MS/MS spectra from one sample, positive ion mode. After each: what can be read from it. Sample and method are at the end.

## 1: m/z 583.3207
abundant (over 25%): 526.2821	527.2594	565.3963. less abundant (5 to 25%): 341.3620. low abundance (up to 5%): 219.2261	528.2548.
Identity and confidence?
Composition C32H48NaO8+; not identified further. Confidence 0.94. RT 20.3 min.
Peak formulas, by exact mass: 527.2594 C28H40NaO8+ loss of C4H8

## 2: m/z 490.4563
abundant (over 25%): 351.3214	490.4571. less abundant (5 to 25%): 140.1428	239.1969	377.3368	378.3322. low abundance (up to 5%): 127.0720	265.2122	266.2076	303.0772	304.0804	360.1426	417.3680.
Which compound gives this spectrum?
C28H56N7+; most likely C28H55N7 as [M+H]+. No structure assigned. Confidence 0.97. RT 21.6 min.
Peak formulas, by exact mass: 140.1428 C9H18N+; 239.1969 C11H23N6+; 265.2122 C13H25N6+; 266.2076 C12H24N7+; 351.3214 C19H39N6+ loss of C9H17N; 377.3368 C21H41N6+ loss of C7H15N; 378.3322 C20H40N7+ loss of C8H16; 417.3680 C24H45N6+ loss of C4H11N; 490.4571 C28H56N7+ precursor

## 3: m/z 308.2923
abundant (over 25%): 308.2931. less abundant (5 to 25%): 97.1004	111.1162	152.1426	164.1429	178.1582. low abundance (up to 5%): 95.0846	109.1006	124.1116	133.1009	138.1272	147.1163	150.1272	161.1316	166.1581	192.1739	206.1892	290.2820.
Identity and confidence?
C20H38NO+; most likely C20H37NO as [M+H]+. No structure assigned. Confidence 0.86. RT 25.3 min.
Peak formulas, by exact mass: 95.0846 C7H11+; 97.1004 C7H13+; 109.1006 C8H13+ loss of C12H25NO; 111.1162 C8H15+ loss of C12H23NO; 124.1116 C8H14N+ loss of C12H24O; 133.1009 C10H13+ loss of C10H25NO; 138.1272 C9H16N+ loss of C11H22O; 147.1163 C11H15+ loss of C9H23NO; 150.1272 C10H16N+ loss of C10H22O; 152.1426 C10H18N+ loss of C10H20O; 161.1316 C12H17+ loss of C8H21NO; 164.1429 C11H18N+ loss of C9H20O; 166.1581 C11H20N+ loss of C9H18O; 178.1582 C12H20N+ loss of C8H18O; 192.1739 C13H22N+ loss of C7H16O; 206.1892 C14H24N+ loss of C6H14O; 290.2820 C20H36N+ loss of H2O; 308.2931 C20H38NO+ precursor

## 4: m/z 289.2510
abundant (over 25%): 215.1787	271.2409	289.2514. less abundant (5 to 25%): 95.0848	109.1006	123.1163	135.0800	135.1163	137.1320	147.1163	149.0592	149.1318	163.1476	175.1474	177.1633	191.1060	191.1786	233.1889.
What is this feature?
Composition C20H33O+; not identified further. Confidence 1.00. RT 19.4 min.
Peak formulas, by exact mass: 95.0848 C7H11+ loss of C13H22O; 109.1006 C8H13+ loss of C12H20O; 123.1163 C9H15+ loss of C11H18O; 135.0800 C9H11O+ loss of C11H22; 135.1163 C10H15+ loss of C10H18O; 137.1320 C10H17+ loss of C10H16O; 147.1163 C11H15+ loss of C9H18O; 149.1318 C11H17+ loss of C9H16O; 163.1476 C12H19+ loss of C8H14O; 175.1474 C13H19+ loss of C7H14O; 177.1633 C13H21+ loss of C7H12O; 191.1786 C14H23+ loss of C6H10O; 215.1787 C16H23+ loss of C4H10O; 233.1889 C16H25O+ loss of C4H8; 271.2409 C20H31+ loss of H2O; 289.2514 C20H33O+ precursor

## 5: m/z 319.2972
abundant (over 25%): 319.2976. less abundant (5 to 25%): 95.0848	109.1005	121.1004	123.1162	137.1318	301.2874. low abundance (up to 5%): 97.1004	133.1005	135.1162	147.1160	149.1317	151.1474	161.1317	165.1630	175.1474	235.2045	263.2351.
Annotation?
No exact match. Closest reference: FA 18:2 ([M+H-H2O]+ 263.2369), shifted by +56.0626 (+C4H8). That gives C22H39O+. Probably C4H8 more (longer chain); the site is not known. The formula is firmer than the structure. RT 21.3 min.
Peak formulas, by exact mass: 95.0848 C7H11+; 97.1004 C7H13+; 109.1005 C8H13+; 121.1004 C9H13+ loss of C13H26O; 123.1162 C9H15+ loss of C13H24O; 133.1005 C10H13+ loss of C12H26O; 135.1162 C10H15+ loss of C12H24O; 137.1318 C10H17+ loss of C12H22O; 147.1160 C11H15+ loss of C11H24O; 149.1317 C11H17+ loss of C11H22O; 151.1474 C11H19+ loss of C11H20O; 161.1317 C12H17+ loss of C10H22O; 165.1630 C12H21+ loss of C10H18O; 175.1474 C13H19+ loss of C9H20O; 235.2045 C16H27O+ loss of C6H12; 263.2351 C18H31O+ loss of C4H8; 301.2874 C22H37+ loss of H2O; 319.2976 C22H39O+ precursor

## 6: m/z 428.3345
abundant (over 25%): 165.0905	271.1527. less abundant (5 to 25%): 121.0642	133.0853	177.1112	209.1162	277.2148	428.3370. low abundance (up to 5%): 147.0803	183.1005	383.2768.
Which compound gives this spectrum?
C24H46NO5+; most likely C24H42O5 as [M+NH4]+. No structure assigned. Confidence 0.93. RT 14.9 min.
Peak formulas, by exact mass: 121.0642 C8H9O+; 165.0905 C10H13O2+; 209.1162 C12H17O3+; 271.1527 C14H23O5+ loss of C10H23N; 383.2768 C22H39O5+ loss of C2H7N; 428.3370 C24H46NO5+ precursor
Ranked candidates for C24H42O5 [M+NH4]+: 0.30 CCOCCOCCOCCOCCOc1ccc(C(C)(C)CC(C)(C)C)cc1; 0.70 not listed

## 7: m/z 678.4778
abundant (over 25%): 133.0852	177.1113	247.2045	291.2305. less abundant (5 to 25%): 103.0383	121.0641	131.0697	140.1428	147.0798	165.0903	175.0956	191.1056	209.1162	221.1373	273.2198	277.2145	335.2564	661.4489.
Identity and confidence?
Composition C35H68NO11+; not identified further. Likely class: Phenol ethers. Confidence 0.99. RT 12.3 min.
Peak formulas, by exact mass: 103.0383 C4H7O3+; 121.0641 C8H9O+; 131.0697 C6H11O3+; 133.0852 C6H13O3+; 147.0798 C10H11O+; 165.0903 C10H13O2+; 175.0956 C8H15O4+; 177.1113 C8H17O4+; 191.1056 C12H15O2+; 209.1162 C12H17O3+; 221.1373 C10H21O5+; 247.2045 C17H27O+; 273.2198 C19H29O+; 277.2145 C18H29O2+; 291.2305 C19H31O2+; 335.2564 C21H35O3+; 661.4489 C35H65O11+ loss of NH3

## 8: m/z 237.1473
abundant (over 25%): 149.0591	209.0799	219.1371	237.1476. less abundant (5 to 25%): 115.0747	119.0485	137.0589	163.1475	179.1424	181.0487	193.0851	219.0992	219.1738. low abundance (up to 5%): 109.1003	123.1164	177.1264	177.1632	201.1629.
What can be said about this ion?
C14H21O3+; most likely C14H20O3 as [M+H]+. No structure assigned. Confidence 0.91. RT 7.0 min.
Peak formulas, by exact mass: 115.0747 C6H11O2+ loss of C8H10O; 119.0485 C8H7O+ loss of C6H14O2; 137.0589 C8H9O2+ loss of C6H12O; 149.0591 C9H9O2+ loss of C5H12O; 163.1475 C12H19+ loss of C2H2O3; 179.1424 C12H19O+ loss of C2H2O2; 193.0851 C11H13O3+ loss of C3H8; 219.1371 C14H19O2+ loss of H2O; 237.1476 C14H21O3+ precursor

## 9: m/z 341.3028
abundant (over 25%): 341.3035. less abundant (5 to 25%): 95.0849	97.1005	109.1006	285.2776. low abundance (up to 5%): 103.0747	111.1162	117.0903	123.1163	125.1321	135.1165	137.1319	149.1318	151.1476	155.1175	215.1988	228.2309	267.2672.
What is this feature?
Composition C21H41O3+; not identified further. Confidence 1.00. RT 30.6 min.
Peak formulas, by exact mass: 95.0849 C7H11+; 97.1005 C7H13+; 103.0747 C5H11O2+; 109.1006 C8H13+; 111.1162 C8H15+; 117.0903 C6H13O2+; 123.1163 C9H15+; 125.1321 C9H17+; 135.1165 C10H15+; 137.1319 C10H17+; 149.1318 C11H17+ loss of C10H24O3; 151.1476 C11H19+ loss of C10H22O3; 215.1988 C13H27O2+ loss of C8H14O; 267.2672 C18H35O+ loss of C3H6O2; 285.2776 C18H37O2+ loss of C3H4O; 341.3035 C21H41O3+ precursor

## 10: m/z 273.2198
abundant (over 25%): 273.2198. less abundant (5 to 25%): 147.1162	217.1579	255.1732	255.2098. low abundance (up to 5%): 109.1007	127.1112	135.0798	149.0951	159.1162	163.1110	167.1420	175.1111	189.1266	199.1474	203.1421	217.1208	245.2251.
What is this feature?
Composition C19H29O+; not identified further. Confidence 1.00. RT 15.6 min.
Peak formulas, by exact mass: 109.1007 C8H13+ loss of C11H16O; 127.1112 C8H15O+ loss of C11H14; 135.0798 C9H11O+ loss of C10H18; 147.1162 C11H15+ loss of C8H14O; 149.0951 C10H13O+ loss of C9H16; 159.1162 C12H15+ loss of C7H14O; 163.1110 C11H15O+ loss of C8H14; 167.1420 C11H19O+ loss of C8H10; 175.1111 C12H15O+ loss of C7H14; 189.1266 C13H17O+ loss of C6H12; 199.1474 C15H19+ loss of C4H10O; 203.1421 C14H19O+ loss of C5H10; 217.1579 C15H21O+ loss of C4H8; 245.2251 C18H29+ loss of CO; 255.2098 C19H27+ loss of H2O; 273.2198 C19H29O+ precursor

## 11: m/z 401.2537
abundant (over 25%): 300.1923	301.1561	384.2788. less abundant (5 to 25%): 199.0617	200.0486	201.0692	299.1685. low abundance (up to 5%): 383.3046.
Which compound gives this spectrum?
No annotation. RT 14.4 min.

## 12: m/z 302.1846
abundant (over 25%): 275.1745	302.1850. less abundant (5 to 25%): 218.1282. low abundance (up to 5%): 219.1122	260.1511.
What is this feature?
C17H24N3O2+; most likely C17H23N3O2 as [M+H]+. No structure assigned. Confidence 0.95. RT 8.1 min.
Peak formulas, by exact mass: 218.1282 C12H16N3O+ loss of C5H8O; 275.1745 C16H23N2O2+ loss of HCN; 302.1850 C17H24N3O2+ precursor

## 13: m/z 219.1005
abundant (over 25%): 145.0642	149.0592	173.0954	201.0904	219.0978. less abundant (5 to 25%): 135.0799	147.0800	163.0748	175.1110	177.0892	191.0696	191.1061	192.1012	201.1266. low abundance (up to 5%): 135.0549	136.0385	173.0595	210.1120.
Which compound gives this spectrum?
Composition C13H15O3+; not identified further. Confidence 1.00. RT 6.6 min.
Peak formulas, by exact mass: 135.0799 C9H11O+ loss of C4H4O2; 145.0642 C10H9O+ loss of C3H6O2; 147.0800 C10H11O+ loss of C3H4O2; 149.0592 C9H9O2+ loss of C4H6O; 163.0748 C10H11O2+ loss of C3H4O; 173.0595 C11H9O2+ loss of C2H6O; 173.0954 C12H13O+ loss of CH2O2; 175.1110 C12H15O+ loss of CO2; 177.0892 C11H13O2+ loss of C2H2O; 191.0696 C11H11O3+ loss of C2H4; 191.1061 C12H15O2+ loss of CO; 201.0904 C13H13O2+ loss of H2O

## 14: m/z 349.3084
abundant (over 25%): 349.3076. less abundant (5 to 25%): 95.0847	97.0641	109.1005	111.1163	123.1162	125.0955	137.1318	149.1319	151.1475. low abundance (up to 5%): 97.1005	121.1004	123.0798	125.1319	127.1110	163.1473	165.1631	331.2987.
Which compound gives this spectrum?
Composition C23H41O2+; not identified further. Confidence 0.97. RT 18.0 min.
Peak formulas, by exact mass: 95.0847 C7H11+; 97.0641 C6H9O+; 97.1005 C7H13+; 109.1005 C8H13+; 111.1163 C8H15+; 121.1004 C9H13+; 123.0798 C8H11O+; 123.1162 C9H15+; 125.0955 C8H13O+; 125.1319 C9H17+; 127.1110 C8H15O+; 137.1318 C10H17+; 149.1319 C11H17+; 151.1475 C11H19+ loss of C12H22O2; 163.1473 C12H19+ loss of C11H22O2; 165.1631 C12H21+ loss of C11H20O2; 331.2987 C23H39O+ loss of H2O; 349.3076 C23H41O2+ precursor

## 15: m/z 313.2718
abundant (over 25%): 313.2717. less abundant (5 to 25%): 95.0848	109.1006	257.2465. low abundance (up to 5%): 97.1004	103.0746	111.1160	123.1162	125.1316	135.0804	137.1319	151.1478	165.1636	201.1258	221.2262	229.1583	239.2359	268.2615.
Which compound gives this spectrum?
Composition C19H37O3+; not identified further. Likely class: Glycerolipids. Confidence 1.00. RT 22.0 min.
Peak formulas, by exact mass: 95.0848 C7H11+; 97.1004 C7H13+; 103.0746 C5H11O2+; 109.1006 C8H13+; 111.1160 C8H15+; 123.1162 C9H15+ loss of C10H22O3; 125.1316 C9H17+ loss of C10H20O3; 135.0804 C9H11O+ loss of C10H26O2; 137.1319 C10H17+ loss of C9H20O3; 151.1478 C11H19+ loss of C8H18O3; 165.1636 C12H21+ loss of C7H16O3; 221.2262 C16H29+ loss of C3H8O3; 239.2359 C16H31O+ loss of C3H6O2; 257.2465 C16H33O2+ loss of C3H4O; 313.2717 C19H37O3+ precursor

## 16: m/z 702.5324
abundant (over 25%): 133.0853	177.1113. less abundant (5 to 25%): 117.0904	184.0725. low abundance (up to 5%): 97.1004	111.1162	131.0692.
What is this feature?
C35H76NO12+; most likely C35H72O12 as [M+NH4]+. No structure assigned. Confidence 0.96. RT 20.2 min.
Peak formulas, by exact mass: 117.0904 C6H13O2+; 131.0692 C6H11O3+; 133.0853 C6H13O3+; 177.1113 C8H17O4+; 184.0725 C9H12O4+•
Ranked candidates for C35H72O12 [M+NH4]+: 0.26 CCCCCCCCCCCCCOCCOCCOCCOCCOCCOCCOCCOCCOCCOCCOCCO; 0.11 CC(C)CCCCCCCCCCOCCOCCOCCOCCOCCOCCOCCOCCOCCOCCOCCO; 0.63 not listed

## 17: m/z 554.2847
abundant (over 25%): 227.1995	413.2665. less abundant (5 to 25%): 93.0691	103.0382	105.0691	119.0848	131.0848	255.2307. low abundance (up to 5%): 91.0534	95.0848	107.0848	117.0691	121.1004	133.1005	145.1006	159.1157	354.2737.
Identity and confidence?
Formula only (level 4): C28H44NO8P, [M+H]+. RT 16.8 min.
Peak formulas, by exact mass: 91.0534 C7H7+; 93.0691 C7H9+; 95.0848 C7H11+; 103.0382 C4H7O3+; 105.0691 C8H9+; 107.0848 C8H11+; 119.0848 C9H11+; 131.0848 C10H11+; 133.1005 C10H13+; 145.1006 C11H13+; 227.1995 C14H27O2+; 255.2307 C16H31O2+; 413.2665 C26H37O4+ loss of C2H8NO4P

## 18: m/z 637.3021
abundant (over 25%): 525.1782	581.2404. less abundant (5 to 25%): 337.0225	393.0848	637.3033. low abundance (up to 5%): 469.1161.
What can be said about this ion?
Formula only (level 4): C29H48O15, [M+H]+. RT 19.3 min.
Peak formulas, by exact mass: 337.0225 C7H13O15+; 393.0848 C11H21O15+; 525.1782 C21H33O15+ loss of C8H16; 581.2404 C25H41O15+ loss of C4H8; 637.3033 C29H49O15+ precursor

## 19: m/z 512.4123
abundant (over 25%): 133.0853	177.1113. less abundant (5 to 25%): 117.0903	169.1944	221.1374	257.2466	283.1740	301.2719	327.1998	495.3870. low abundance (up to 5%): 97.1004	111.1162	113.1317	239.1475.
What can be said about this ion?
C26H58NO8+; most likely C26H54O8 as [M+NH4]+. No structure assigned. Confidence 0.92. RT 18.9 min.
Peak formulas, by exact mass: 97.1004 C7H13+; 111.1162 C8H15+; 117.0903 C6H13O2+; 133.0853 C6H13O3+; 169.1944 C12H25+; 177.1113 C8H17O4+; 221.1374 C10H21O5+; 239.1475 C10H23O6+; 257.2466 C16H33O2+; 283.1740 C12H27O7+; 327.1998 C14H31O8+ loss of C12H27N; 495.3870 C26H55O8+ loss of NH3
Ranked candidates for C26H54O8 [M+NH4]+: 0.35 Dodecylheptaglycol, CCCCCCCCCCCCOCCOCCOCCOCCOCCOCCOCCO; 0.04 CCCCCCCCCCC(C)OCCOCCOCCOCCOCCOCCOCCO (in silico); 0.04 CCCCCCCC(CCCC)OCCOCCOCCOCCOCCOCCOCCO; 0.57 not listed

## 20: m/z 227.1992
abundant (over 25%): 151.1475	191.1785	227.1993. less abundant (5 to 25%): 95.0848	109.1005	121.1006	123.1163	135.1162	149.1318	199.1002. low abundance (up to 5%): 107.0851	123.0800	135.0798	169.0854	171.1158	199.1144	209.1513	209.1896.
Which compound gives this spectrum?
Composition C14H27O2+; not identified further. Confidence 1.00. RT 9.0 min.
Peak formulas, by exact mass: 95.0848 C7H11+ loss of C7H16O2; 107.0851 C8H11+ loss of C6H16O2; 109.1005 C8H13+ loss of C6H14O2; 121.1006 C9H13+ loss of C5H14O2; 123.0800 C8H11O+ loss of C6H16O; 123.1163 C9H15+ loss of C5H12O2; 149.1318 C11H17+ loss of C3H10O2; 151.1475 C11H19+ loss of C3H8O2; 191.1785 C14H23+ loss of 2 H2O; 209.1896 C14H25O+ loss of H2O; 227.1993 C14H27O2+ precursor

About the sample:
Species: Homo sapiens
MS platform: LTQ Orbitrap Velos
Extract: MPLEx chloroform phase (lipids)
Method: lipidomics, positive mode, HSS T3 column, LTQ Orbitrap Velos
Treatment: icMERS-CoV infection
Material: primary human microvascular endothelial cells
Time: 12 h
Project: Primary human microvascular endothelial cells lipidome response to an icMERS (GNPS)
Tags: omics, lipidomics, MERS-CoV
MassIVE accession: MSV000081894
